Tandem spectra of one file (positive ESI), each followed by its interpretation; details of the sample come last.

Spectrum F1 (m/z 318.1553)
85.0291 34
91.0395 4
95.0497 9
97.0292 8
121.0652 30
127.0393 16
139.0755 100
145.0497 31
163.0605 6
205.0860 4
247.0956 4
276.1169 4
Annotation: Likely formula C14H20O7 ([M+NH4]+, ion C14H24NO7+). tR 7.8 min.
Fragment ions: 205.0860 C12H13O3+; 163.0605 C6H11O5+; 145.0497 C6H9O4+; 139.0755 C8H11O2+; 127.0393 C6H7O3+; 121.0652 C8H9O+; 97.0292 C5H5O2+; 95.0497 C6H7O+; 85.0291 C4H5O2+

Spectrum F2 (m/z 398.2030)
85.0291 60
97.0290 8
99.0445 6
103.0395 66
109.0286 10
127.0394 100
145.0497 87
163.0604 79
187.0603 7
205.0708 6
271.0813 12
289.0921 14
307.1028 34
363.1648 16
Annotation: Likely formula C16H28O10 ([M+NH4]+, ion C16H32NO10+). tR 8.8 min.
Possible structures for C16H28O10 [M+NH4]+ (probability): 9% CCC(C)OC1OC(COC(=O)CC(C)(O)CC(=O)O)C(O)C(O)C1O (in silico); 4% CCCCOC1OC(COC(=O)CC(C)(O)CC(=O)O)C(O)C(O)C1O (in silico); 3% CC(C)COC1OC(COC(=O)CC(C)(O)CC(=O)O)C(O)C(O)C1O (in silico); 84% something else
Fragment ions: 363.1648 C16H27O9+ (H2O + NH3 lost); 205.0708 C8H13O6+; 187.0603 C8H11O5+; 163.0604 C6H11O5+; 145.0497 C6H9O4+; 127.0394 C6H7O3+; 109.0286 C6H5O2+; 103.0395 C4H7O3+; 99.0445 C5H7O2+; 97.0290 C5H5O2+; 85.0291 C4H5O2+

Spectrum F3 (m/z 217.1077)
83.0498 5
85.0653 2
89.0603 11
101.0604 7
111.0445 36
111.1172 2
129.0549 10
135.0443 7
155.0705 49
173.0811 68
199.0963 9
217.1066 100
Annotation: Composition C10H17O5+; not identified further. tR 8.8 min.
Fragment ions: 217.1066 precursor; 199.0963 C10H15O4+ (H2O lost); 173.0811 C8H13O4+ (C2H4O lost); 155.0705 C8H11O3+ (C2H6O2 lost); 135.0443 C8H7O2+ (C2H10O3 lost); 129.0549 C6H9O3+ (C4H8O2 lost); 111.0445 C6H7O2+; 101.0604 C5H9O2+; 89.0603 C4H9O2+; 83.0498 C5H7O+

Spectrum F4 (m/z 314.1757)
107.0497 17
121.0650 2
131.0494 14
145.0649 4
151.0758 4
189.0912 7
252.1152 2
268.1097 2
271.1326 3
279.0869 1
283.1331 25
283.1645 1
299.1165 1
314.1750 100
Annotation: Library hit: Armepavine; C19H23NO3; [M+H]+; c1cc(O)ccc1CC1c2cc(OC)c(OC)cc2CCN1C. Belongs to Organoheterocyclic compounds > Isoquinolines and derivatives. tR 8.8 min.
Fragment ions: 314.1750 precursor; 283.1331 C18H19O3+ (CH5N lost); 271.1326 C17H19O3+ (C2H5N lost); 189.0912 C12H13O2+; 151.0758 C9H11O2+; 145.0649 C10H9O+; 121.0650 C8H9O+ methoxybenzyl; 107.0497 C7H7O+ hydroxybenzyl

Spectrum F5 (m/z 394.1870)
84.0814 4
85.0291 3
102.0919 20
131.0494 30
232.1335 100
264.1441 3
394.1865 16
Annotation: Composition C20H28NO7+; not identified further. tR 8.7 min.
Fragment ions: 394.1865 precursor; 232.1335 C14H18NO2+; 131.0494 C9H7O+; 102.0919 C5H12NO+; 84.0814 C5H10N+

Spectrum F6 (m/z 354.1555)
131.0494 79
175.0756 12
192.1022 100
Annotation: Composition C17H24NO7+; not identified further. tR 8.9 min.
Fragment ions: 192.1022 C11H14NO2+; 175.0756 C11H11O2+; 131.0494 C9H7O+

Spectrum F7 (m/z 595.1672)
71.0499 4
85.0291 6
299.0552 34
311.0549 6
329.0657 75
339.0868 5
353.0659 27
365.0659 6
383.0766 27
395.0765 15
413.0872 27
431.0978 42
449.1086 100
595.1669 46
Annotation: Composition C27H31O15+; not identified further. tR 8.7 min.
Fragment ions: 595.1669 precursor; 449.1086 C21H21O11+; 431.0978 C21H19O10+; 413.0872 C21H17O9+; 383.0766 C20H15O8+; 353.0659 C19H13O7+; 339.0868 C19H15O6+; 329.0657 C17H13O7+; 311.0549 C17H11O6+; 299.0552 C16H11O6+; 85.0291 C4H5O2+; 71.0499 C4H7O+

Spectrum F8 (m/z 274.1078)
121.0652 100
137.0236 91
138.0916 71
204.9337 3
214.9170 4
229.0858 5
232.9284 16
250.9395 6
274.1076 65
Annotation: Composition C15H16NO4+; not identified further. May be an in-source fragment. tR 7.5 min.
Fragment ions: 274.1076 precursor; 229.0858 C14H13O3+ (CH3NO lost); 138.0916 C8H12NO+; 137.0236 C7H5O3+; 121.0652 C8H9O+

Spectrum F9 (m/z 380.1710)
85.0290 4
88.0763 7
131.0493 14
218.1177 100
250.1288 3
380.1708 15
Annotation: Composition C19H26NO7+; not identified further. tR 8.1 min.
Fragment ions: 380.1708 precursor; 218.1177 C13H16NO2+; 131.0493 C9H7O+; 88.0763 C4H10NO+

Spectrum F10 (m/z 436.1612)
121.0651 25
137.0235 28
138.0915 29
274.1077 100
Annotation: Composition C21H26NO9+; not identified further. Class: Organooxygen compounds. tR 7.5 min.
Fragment ions: 274.1077 C15H16NO4+; 138.0915 C8H12NO+; 137.0235 C7H5O3+; 121.0651 C8H9O+

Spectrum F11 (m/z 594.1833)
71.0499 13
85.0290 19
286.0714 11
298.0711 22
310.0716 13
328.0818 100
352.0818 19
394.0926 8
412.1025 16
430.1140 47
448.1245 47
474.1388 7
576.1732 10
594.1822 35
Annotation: Composition C27H32NO14+; not identified further. Class: Flavonoids. tR 8.6 min.
Fragment ions: 594.1822 precursor; 576.1732 C27H30NO13+ (H2O lost); 448.1245 C21H22NO10+; 430.1140 C21H20NO9+; 412.1025 C21H18NO8+; 352.0818 C19H14NO6+; 328.0818 C17H14NO6+; 310.0716 C17H12NO5+; 298.0711 C16H12NO5+; 286.0714 C15H12NO5+; 85.0290 C4H5O2+; 71.0499 C4H7O+

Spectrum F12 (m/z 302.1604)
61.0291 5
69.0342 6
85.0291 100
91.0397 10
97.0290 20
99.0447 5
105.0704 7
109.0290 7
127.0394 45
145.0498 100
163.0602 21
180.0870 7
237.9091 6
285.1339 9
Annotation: [M+NH4]+ of Phenylethyl 2-Glucoside (C14H20O6); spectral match. OCC1OC(OCCc2ccccc2)C(O)C(O)C1O Isomers are not excluded. Compound class: Organic oxygen compounds > Organooxygen compounds. tR 8.0 min.
Fragment ions: 285.1339 C14H21O6+ (NH3 lost); 180.0870 C6H14NO5+; 163.0602 C6H11O5+; 145.0498 C6H9O4+; 127.0394 C6H7O3+; 109.0290 C6H5O2+; 105.0704 C8H9+; 99.0447 C5H7O2+; 97.0290 C5H5O2+; 91.0397 C3H7O3+; 85.0291 C4H5O2+; 69.0342 C4H5O+; 61.0291 C2H5O2+

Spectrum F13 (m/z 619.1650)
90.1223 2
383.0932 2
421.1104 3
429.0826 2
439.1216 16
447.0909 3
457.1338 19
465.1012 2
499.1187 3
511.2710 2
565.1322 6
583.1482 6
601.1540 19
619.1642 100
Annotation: Composition C27H32NaO15+; not identified further. tR 8.5 min.
Fragment ions: 619.1642 precursor; 601.1540 C27H30NaO14+ (H2O lost); 465.1012 C19H22NaO12+; 447.0909 C19H20NaO11+; 439.1216 C18H24NaO11+; 429.0826 C21H17O10+; 421.1104 C18H22NaO10+; 383.0932 C24H15O5+

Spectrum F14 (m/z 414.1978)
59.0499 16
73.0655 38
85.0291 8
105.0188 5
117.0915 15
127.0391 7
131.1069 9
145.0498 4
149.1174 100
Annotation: Likely formula C16H28O11 ([M+NH4]+, ion C16H32NO11+). tR 7.6 min.
Fragment ions: 149.1174 C7H17O3+; 131.1069 C7H15O2+; 127.0391 C6H7O3+; 117.0915 C6H13O2+; 105.0188 C3H5O4+; 85.0291 C4H5O2+; 73.0655 C4H9O+; 59.0499 C3H7O+

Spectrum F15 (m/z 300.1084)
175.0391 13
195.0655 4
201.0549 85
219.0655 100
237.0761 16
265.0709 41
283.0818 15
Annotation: Composition C13H18NO7+; not identified further. tR 8.8 min.
Fragment ions: 283.0818 C13H15O7+ (NH3 lost); 265.0709 C13H13O6+ (H2O + NH3 lost); 237.0761 C12H13O5+ (CH5NO2 lost); 219.0655 C12H11O4+ (CH7NO3 lost); 201.0549 C12H9O3+ (CH9NO4 lost); 175.0391 C10H7O3+

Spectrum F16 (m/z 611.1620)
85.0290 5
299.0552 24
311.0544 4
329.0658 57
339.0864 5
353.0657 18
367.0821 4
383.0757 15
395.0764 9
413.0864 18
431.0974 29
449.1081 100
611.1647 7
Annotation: Composition C27H31O16+; not identified further. Class: Flavonoids. tR 7.7 min.
Fragment ions: 611.1647 precursor; 449.1081 C21H21O11+; 431.0974 C21H19O10+; 413.0864 C21H17O9+; 383.0757 C20H15O8+; 367.0821 C20H15O7+; 353.0657 C19H13O7+; 339.0864 C19H15O6+; 329.0658 C17H13O7+; 299.0552 C16H11O6+; 85.0290 C4H5O2+

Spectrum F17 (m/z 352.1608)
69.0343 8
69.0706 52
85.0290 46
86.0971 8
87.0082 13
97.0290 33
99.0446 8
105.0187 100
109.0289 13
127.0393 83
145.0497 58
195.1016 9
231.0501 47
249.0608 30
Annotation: Likely formula C14H22O9 ([M+NH4]+, ion C14H26NO9+). tR 8.3 min.
Possible structures for C14H22O9 [M+NH4]+ (probability): 10% CC(C)=CCOC1OC(COC(=O)CC(=O)O)C(O)C(O)C1O (in silico); 4% C=CC(C)(C)OC1OC(COC(=O)CC(=O)O)C(O)C(O)C1O (in silico); 86% something else
Fragment ions: 249.0608 C9H13O8+; 195.1016 C11H15O3+; 145.0497 C6H9O4+; 127.0393 C6H7O3+; 109.0289 C6H5O2+; 105.0187 C3H5O4+; 99.0446 C5H7O2+; 97.0290 C5H5O2+; 87.0082 C3H3O3+; 85.0290 C4H5O2+; 69.0706 C5H9+; 69.0343 C4H5O+

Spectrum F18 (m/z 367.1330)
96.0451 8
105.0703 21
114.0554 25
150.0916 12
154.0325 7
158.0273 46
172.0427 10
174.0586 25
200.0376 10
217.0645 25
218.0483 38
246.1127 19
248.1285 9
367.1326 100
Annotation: Likely formula C17H22N2O5S ([M+H]+, ion C17H23N2O5S+). Class: Carboxylic acids and derivatives. tR 7.8 min.
Fragment ions: 367.1326 precursor; 248.1285 C14H18NO3+; 246.1127 C14H16NO3+; 218.0483 C8H12NO4S+; 200.0376 C8H10NO3S+; 174.0586 C7H12NO2S+; 172.0427 C7H10NO2S+; 158.0273 C6H8NO2S+; 154.0325 C7H8NOS+; 150.0916 C9H12NO+; 114.0554 C5H8NO2+; 105.0703 C8H9+; 96.0451 C5H6NO+

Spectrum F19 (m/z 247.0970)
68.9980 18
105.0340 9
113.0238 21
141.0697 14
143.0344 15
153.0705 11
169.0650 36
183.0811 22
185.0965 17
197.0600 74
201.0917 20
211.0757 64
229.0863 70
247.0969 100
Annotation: 3-hydroxy-4-methoxy-2-[(E)-2-phenylethenyl]-2,3-dihydropyran-6-one, C14H14O4, [M+H]+, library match (level 2). SMILES C1(C=Cc2ccccc2)OC(=O)C=C(OC)C1O. (Phenylpropanoids and polyketides > Kavalactones). tR 8.7 min.
Fragment ions: 247.0969 precursor; 229.0863 C14H13O3+ (H2O lost); 211.0757 C14H11O2+ (2 H2O lost); 201.0917 C13H13O2+ (CH2O2 lost); 197.0600 C13H9O2+ (CH6O2 lost); 185.0965 C13H13O+ (CH2O3 lost); 183.0811 C13H11O+ (CH2O2 + H2O lost); 169.0650 C12H9O+ (C2H6O3 lost); 153.0705 C12H9+ (C2H6O4 lost); 141.0697 C11H9+; 113.0238 C5H5O3+; 105.0340 C7H5O+; 68.9980 C3HO2+

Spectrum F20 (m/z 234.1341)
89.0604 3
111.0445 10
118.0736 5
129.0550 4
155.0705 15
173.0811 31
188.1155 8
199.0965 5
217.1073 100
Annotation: Composition C10H20NO5+; not identified further. tR 8.8 min.
Fragment ions: 217.1073 C10H17O5+ (NH3 lost); 199.0965 C10H15O4+ (H2O + NH3 lost); 173.0811 C8H13O4+ (C2H7NO lost); 155.0705 C8H11O3+ (C2H9NO2 lost); 111.0445 C6H7O2+

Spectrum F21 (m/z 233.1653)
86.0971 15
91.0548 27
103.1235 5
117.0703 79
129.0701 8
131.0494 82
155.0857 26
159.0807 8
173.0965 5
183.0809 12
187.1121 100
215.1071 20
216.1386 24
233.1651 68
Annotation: Likely formula C14H20N2O ([M+H]+, ion C14H21N2O+). tR 8.9 min.
Possible structures for C14H20N2O [M+H]+ (probability): 15% N-(5-aminopentyl)-3-phenylprop-2-enamide, NCCCCCNC(=O)C=Cc1ccccc1 (in silico); 85% something else
Fragment ions: 233.1651 precursor; 216.1386 C14H18NO+ (NH3 lost); 187.1121 C13H15O+ (CH6N2 lost); 173.0965 C12H13O+ (C2H8N2 lost); 159.0807 C11H11O+ (C3H10N2 lost); 155.0857 C12H11+ (C2H10N2O lost); 131.0494 C9H7O+; 129.0701 C10H9+; 117.0703 C9H9+; 103.1235 C5H15N2+; 91.0548 C7H7+; 86.0971 C5H12N+

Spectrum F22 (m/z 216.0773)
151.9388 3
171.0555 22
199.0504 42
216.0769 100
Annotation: Likely formula C11H9N3O2 ([M+H]+, ion C11H10N3O2+). tR 7.8 min.
Fragment ions: 216.0769 precursor; 199.0504 C11H7N2O2+ (NH3 lost); 171.0555 C10H7N2O+ (CH3NO lost)

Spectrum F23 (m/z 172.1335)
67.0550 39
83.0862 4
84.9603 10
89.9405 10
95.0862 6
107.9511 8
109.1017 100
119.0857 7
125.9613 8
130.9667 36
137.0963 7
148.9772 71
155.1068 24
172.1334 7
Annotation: Likely formula C9H14O2 ([M+NH4]+, ion C9H18NO2+). tR 8.3 min.
Fragment ions: 172.1334 precursor; 155.1068 C9H15O2+ (NH3 lost); 137.0963 C9H13O+ (H2O + NH3 lost); 119.0857 C9H11+ (2 H2O + NH3 lost); 109.1017 C8H13+ (CH5NO2 lost); 95.0862 C7H11+ (C2H7NO2 lost); 67.0550 C5H7+

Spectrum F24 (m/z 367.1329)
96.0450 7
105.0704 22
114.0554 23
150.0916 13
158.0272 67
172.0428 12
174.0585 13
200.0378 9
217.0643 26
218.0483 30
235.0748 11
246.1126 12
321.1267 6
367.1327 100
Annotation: Likely formula C17H22N2O5S ([M+H]+, ion C17H23N2O5S+). Class: Carboxylic acids and derivatives. tR 8.2 min.
Fragment ions: 367.1327 precursor; 321.1267 C16H21N2O3S+ (CH2O2 lost); 246.1126 C14H16NO3+; 218.0483 C8H12NO4S+; 200.0378 C8H10NO3S+; 174.0585 C7H12NO2S+; 172.0428 C7H10NO2S+; 158.0272 C6H8NO2S+; 150.0916 C9H12NO+; 114.0554 C5H8NO2+; 105.0704 C8H9+; 96.0450 C5H6NO+

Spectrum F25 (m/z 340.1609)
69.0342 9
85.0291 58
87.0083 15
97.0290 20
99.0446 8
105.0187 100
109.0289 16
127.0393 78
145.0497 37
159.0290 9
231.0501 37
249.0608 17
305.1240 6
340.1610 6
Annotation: Likely formula C13H22O9 ([M+NH4]+, ion C13H26NO9+). tR 7.5 min.
Possible structures for C13H22O9 [M+NH4]+ (probability): 11% CCCCOC1OC(COC(=O)CC(=O)O)C(O)C(O)C1O (in silico); 3% CC(C)COC1OC(COC(=O)CC(=O)O)C(O)C(O)C1O (in silico); 86% something else
Fragment ions: 340.1610 precursor; 305.1240 C13H21O8+ (H2O + NH3 lost); 159.0290 C6H7O5+; 145.0497 C6H9O4+; 127.0393 C6H7O3+; 109.0289 C6H5O2+; 105.0187 C3H5O4+; 99.0446 C5H7O2+; 97.0290 C5H5O2+; 87.0083 C3H3O3+; 85.0291 C4H5O2+; 69.0342 C4H5O+

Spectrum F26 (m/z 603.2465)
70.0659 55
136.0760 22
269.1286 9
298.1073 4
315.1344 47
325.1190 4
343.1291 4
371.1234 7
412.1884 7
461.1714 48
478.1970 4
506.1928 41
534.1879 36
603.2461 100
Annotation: Likely formula C32H34N4O8 ([M+H]+, ion C32H35N4O8+). Class: Carboxylic acids and derivatives. tR 7.5 min.
Fragment ions: 603.2461 precursor; 534.1879 C28H28N3O8+ (C4H7N lost); 506.1928 C27H28N3O7+ (C5H7NO lost); 478.1970 C26H28N3O6+; 461.1714 C26H25N2O6+; 371.1234 C19H19N2O6+; 343.1291 C18H19N2O5+; 325.1190 C18H17N2O4+; 315.1344 C17H19N2O4+; 298.1073 C17H16NO4+; 269.1286 C16H17N2O2+; 136.0760 C8H10NO+; 70.0659 C4H8N+

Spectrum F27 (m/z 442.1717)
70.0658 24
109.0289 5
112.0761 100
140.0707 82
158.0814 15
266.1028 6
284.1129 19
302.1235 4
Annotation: Composition C20H28NO10+; not identified further. Class: Carboxylic acids and derivatives. tR 7.7 min.
Fragment ions: 284.1129 C13H18NO6+; 266.1028 C13H16NO5+; 158.0814 C7H12NO3+; 140.0707 C7H10NO2+; 112.0761 C6H10NO+; 109.0289 C6H5O2+; 70.0658 C4H8N+

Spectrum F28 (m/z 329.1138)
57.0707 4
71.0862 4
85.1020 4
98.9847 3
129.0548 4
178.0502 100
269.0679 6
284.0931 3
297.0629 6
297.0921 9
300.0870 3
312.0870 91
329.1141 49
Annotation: Composition C17H17N2O5+; not identified further. tR 7.5 min.
Fragment ions: 329.1141 precursor; 312.0870 C17H14NO5+ (NH3 lost); 178.0502 C9H8NO3+; 71.0862 C5H11+

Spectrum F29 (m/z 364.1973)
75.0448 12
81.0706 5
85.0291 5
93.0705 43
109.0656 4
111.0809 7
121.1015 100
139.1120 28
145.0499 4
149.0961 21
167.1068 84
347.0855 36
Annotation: Neutral formula C16H26O8 ([M+NH4]+); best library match [(2S,3R,4S,5S,6R)-3,4,5-trihydroxy-6-(hydroxymethyl)oxan-2-yl] (2E,6E)-8-hydroxy-2,6-dimethylocta-2,6-dienoate, SMILES CC(=CCO)CCC=C(C)C(=O)OC1OC(CO)C(O)C(O)C1O. A positional isomer or stereoisomer could give the same spectrum. (Lipids and lipid-like molecules > Prenol lipids). tR 8.5 min.
Fragment ions: 167.1068 C10H15O2+; 149.0961 C10H13O+; 145.0499 C6H9O4+; 139.1120 C9H15O+; 121.1015 C9H13+; 111.0809 C7H11O+; 93.0705 C7H9+; 85.0291 C4H5O2+; 81.0706 C6H9+; 75.0448 C3H7O2+

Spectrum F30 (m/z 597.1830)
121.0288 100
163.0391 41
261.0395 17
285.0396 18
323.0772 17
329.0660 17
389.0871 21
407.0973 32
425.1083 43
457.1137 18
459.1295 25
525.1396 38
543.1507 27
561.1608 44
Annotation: Likely formula C27H32O15 ([M+H]+, ion C27H33O15+). tR 8.6 min.
Fragment ions: 561.1608 C27H29O13+ (2 H2O lost); 543.1507 C27H27O12+ (3 H2O lost); 525.1396 C27H25O11+ (H8O4 lost); 459.1295 C23H23O10+; 425.1083 C19H21O11+; 407.0973 C19H19O10+; 389.0871 C19H17O9+; 329.0660 C17H13O7+; 323.0772 C15H15O8+; 285.0396 C15H9O6+; 261.0395 C13H9O6+; 163.0391 C9H7O3+; 121.0288 C7H5O2+

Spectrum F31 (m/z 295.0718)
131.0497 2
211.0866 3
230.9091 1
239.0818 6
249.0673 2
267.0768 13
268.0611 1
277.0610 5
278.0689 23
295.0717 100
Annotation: Likely formula C16H10N2O4 ([M+H]+, ion C16H11N2O4+). tR 8.1 min.
Possible structures for C16H10N2O4 [M+H]+ (probability): 17% 2-(5,6-dihydroxy-1H-indol-2-yl)-1H-indole-5,6-dione, O=C1C=c2cc(-c3cc4cc(O)c(O)cc4[nH]3)[nH]c2=CC1=O; 5% 2-(5,6-dihydroxy-1H-indol-4-yl)-1H-indole-5,6-dione, O=C1C=c2cc(-c3c(O)c(O)cc4[nH]ccc34)[nH]c2=CC1=O; 5% 2-(2,5-dihydroxy-1H-indol-3-yl)-5-hydroxyindol-3-one, O=C1C(c2c(O)[nH]c3ccc(O)cc23)=Nc2ccc(O)cc21; 4% O=C1C(=C2Nc3ccc(O)cc3C2=O)Nc2ccc(O)cc21 (in silico); 69% something else
Fragment ions: 295.0717 precursor; 278.0689 C16H10N2O3+•; 277.0610 C16H9N2O3+ (H2O lost); 268.0611 C15H10NO4+ (HCN lost); 267.0768 C15H11N2O3+ (CO lost); 249.0673 C15H9N2O2+ (CH2O2 lost); 239.0818 C14H11N2O2+ (C2O2 lost); 211.0866 C13H11N2O+ (C3O3 lost); 131.0497 C9H7O+

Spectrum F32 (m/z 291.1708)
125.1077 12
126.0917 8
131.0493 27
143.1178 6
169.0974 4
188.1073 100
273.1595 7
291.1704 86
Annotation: Likely formula C16H22N2O3 ([M+H]+, ion C16H23N2O3+). tR 8.7 min.
Fragment ions: 291.1704 precursor; 273.1595 C16H21N2O2+ (H2O lost); 188.1073 C12H14NO+; 143.1178 C7H15N2O+; 131.0493 C9H7O+; 126.0917 C7H12NO+; 125.1077 C7H13N2+

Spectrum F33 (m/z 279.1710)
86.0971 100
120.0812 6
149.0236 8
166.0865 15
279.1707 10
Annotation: H-Leu-Phe-OH, C15H22N2O3, [M+H]+, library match (level 2). SMILES CC(C)CC(N)C(=O)NC(Cc1ccccc1)C(=O)O No standard was run, so an isomer is possible. Compound class: Carboxylic acids and derivatives. tR 8.5 min.
Fragment ions: 279.1707 precursor; 166.0865 C9H12NO2+; 149.0236 C8H5O3+; 120.0812 C8H10N+; 86.0971 C5H12N+

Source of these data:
Sample origin: Piper methysticum
Mass spectrometer: Q Exactive
Study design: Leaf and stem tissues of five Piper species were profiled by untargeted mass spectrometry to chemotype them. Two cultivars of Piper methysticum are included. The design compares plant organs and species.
Strain: Honokane
Material: leaf
Project: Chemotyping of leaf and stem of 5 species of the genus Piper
Keywords: piper
